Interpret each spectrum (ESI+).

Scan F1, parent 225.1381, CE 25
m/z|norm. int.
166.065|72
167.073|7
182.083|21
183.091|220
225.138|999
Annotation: Likely formula C15H16N2 ([M+H]+, ion C15H17N2+). Estimated probability 0.99. Eluted at 1.4 min.

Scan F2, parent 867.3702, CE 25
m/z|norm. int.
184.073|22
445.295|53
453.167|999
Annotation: Not annotated. Eluted at 1.4 min.

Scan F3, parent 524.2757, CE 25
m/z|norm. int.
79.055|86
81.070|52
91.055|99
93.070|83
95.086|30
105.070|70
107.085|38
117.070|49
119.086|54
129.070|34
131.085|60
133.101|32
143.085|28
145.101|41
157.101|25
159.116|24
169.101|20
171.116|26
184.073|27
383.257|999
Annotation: Formula C27H42NO7P ([M+H]+), rings plus double bonds: 8. No structure assigned. Eluted at 1.3 min.

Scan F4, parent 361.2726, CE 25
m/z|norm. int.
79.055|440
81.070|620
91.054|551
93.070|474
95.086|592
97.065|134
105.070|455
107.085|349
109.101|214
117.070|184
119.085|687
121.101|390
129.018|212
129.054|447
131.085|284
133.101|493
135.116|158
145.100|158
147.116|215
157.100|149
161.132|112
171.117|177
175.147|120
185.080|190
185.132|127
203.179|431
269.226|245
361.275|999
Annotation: Ion formula C23H37O3+; adduct and structure open. Estimated probability 1.00. Eluted at 1.5 min.

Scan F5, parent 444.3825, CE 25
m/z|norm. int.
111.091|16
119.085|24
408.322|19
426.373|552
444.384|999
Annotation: Ion formula probably C29H50NO2+. Estimated probability 0.59. Eluted at 1.4 min.

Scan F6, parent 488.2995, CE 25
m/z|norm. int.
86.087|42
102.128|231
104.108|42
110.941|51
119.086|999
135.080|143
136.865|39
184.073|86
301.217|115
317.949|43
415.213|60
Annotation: Ion formula C28H42NO6+; adduct and structure open. Estimated probability 0.96. Eluted at 1.3 min.

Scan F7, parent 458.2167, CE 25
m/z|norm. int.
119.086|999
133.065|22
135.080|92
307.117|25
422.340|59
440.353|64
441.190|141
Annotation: Ion formula probably C25H32NO7+. Estimated probability 0.74. Eluted at 1.4 min.

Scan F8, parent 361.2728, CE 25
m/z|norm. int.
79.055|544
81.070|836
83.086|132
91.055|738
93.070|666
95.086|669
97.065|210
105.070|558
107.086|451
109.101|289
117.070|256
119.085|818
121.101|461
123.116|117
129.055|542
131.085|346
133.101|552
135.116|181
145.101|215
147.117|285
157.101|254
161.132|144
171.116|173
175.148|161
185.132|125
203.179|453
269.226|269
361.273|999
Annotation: Ion formula C23H37O3+; adduct and structure open. Estimated probability 1.00. Eluted at 1.3 min.

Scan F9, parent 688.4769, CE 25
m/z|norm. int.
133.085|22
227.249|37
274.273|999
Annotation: Unknown. Eluted at 1.3 min.

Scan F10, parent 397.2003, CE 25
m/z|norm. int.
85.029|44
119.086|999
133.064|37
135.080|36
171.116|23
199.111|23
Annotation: Ion formula C24H29O5+; adduct and structure open. Estimated probability 0.96. Eluted at 1.4 min.
Chance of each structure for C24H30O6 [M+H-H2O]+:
  0.21 Dimethyldibenzylidene sorbitol, Cc1ccc(C2OC3COC(c4ccc(C)c(C)c4)OC3C(C(O)CO)O2)cc1C
  0.07 Cc1ccc(C)c(C2OC3COC(c4cc(C)ccc4C)OC3C(C(O)CO)O2)c1
  0.72 none of these

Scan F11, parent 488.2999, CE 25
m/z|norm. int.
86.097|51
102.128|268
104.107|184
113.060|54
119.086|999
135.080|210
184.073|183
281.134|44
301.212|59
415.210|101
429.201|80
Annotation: Ion formula C28H42NO6+; adduct and structure open. Estimated probability 0.96. Eluted at 1.4 min.

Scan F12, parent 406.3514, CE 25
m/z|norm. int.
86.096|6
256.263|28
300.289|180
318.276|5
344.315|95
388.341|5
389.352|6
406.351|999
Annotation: Ion formula probably C22H48NO5+. Estimated probability 0.51. Eluted at 1.3 min.
Chance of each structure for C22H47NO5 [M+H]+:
  0.44 CCCCCCCCCCCCN(CCOCCO)CCOCCOCCO
  0.56 none of these

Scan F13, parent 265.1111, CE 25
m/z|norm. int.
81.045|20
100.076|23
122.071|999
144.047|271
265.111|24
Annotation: Ion formula C12H17N4OS+; adduct and structure open. Likely class: Diazines. Estimated probability 1.00. Eluted at 1.3 min.

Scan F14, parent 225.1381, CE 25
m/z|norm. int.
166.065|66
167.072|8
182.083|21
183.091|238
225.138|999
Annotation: Likely formula C15H16N2 ([M+H]+, ion C15H17N2+). Estimated probability 0.99. Eluted at 1.3 min.

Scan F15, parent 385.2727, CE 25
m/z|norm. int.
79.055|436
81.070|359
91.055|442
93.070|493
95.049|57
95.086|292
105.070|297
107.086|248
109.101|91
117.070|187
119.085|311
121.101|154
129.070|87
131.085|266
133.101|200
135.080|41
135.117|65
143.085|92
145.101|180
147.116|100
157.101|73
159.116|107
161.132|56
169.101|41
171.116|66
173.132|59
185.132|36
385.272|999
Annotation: Ion formula C25H37O3+; adduct and structure open. Estimated probability 1.00. Eluted at 1.5 min.

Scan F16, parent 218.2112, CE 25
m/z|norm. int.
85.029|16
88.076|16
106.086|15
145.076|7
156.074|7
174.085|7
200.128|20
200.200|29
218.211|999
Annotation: Ion formula C12H28NO2+; adduct and structure open. Estimated probability 0.99. Eluted at 1.4 min.
Chance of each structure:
  0.30 Dodecanoic acid, CCCCCCCCCCCC(=O)O as [M+NH4]+
  0.18 2-[2-hydroxyethyl(octyl)amino]ethanol, CCCCCCCCN(CCO)CCO as [M+H]+
  0.52 none of these

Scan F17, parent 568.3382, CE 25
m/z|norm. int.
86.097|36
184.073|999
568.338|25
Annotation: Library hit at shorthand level: LPC 22:6 | C30H50NO7P | [M+H]+. Double-bond position and branching are not determined. Eluted at 1.4 min.

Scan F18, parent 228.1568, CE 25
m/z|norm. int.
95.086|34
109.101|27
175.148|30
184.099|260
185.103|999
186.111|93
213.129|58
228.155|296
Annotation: No confident match or formula. Eluted at 1.2 min.

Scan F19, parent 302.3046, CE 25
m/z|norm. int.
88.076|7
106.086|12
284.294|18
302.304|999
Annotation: Ion formula C18H40NO2+; adduct and structure open. Estimated probability 1.00. Eluted at 1.4 min.

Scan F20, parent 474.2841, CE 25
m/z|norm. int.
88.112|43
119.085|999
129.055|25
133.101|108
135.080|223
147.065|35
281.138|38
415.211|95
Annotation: Ion formula C27H40NO6+; adduct and structure open. Estimated probability 0.91. Eluted at 1.3 min.

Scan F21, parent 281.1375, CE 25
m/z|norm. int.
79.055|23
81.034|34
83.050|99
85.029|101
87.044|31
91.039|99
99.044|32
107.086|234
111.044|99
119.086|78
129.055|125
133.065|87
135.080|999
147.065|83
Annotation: Ion formula C15H21O5+; adduct and structure open. Estimated probability 0.99. Eluted at 1.3 min.
Chance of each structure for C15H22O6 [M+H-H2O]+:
  0.09 Cc1ccc(C2OC(CO)C(O)C(C(O)CO)O2)cc1C
  0.05 Cc1ccc(C2OCC(O)C(C(O)C(O)CO)O2)c(C)c1
  0.86 none of these

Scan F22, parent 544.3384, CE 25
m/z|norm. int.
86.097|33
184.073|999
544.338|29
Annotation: Likely formula C28H50NO7P ([M+H]+, ion C28H51NO7P+). Estimated probability 0.97. Eluted at 1.5 min.

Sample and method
Organism or sample type: Mus musculus
Instrument: Thermo Q Exactive Plus Orbitrap
Method: positive mode, reversed phase C18
Genotype: wild type
Material: liver
Treatment: 24 h fasting, no NAC
Sample: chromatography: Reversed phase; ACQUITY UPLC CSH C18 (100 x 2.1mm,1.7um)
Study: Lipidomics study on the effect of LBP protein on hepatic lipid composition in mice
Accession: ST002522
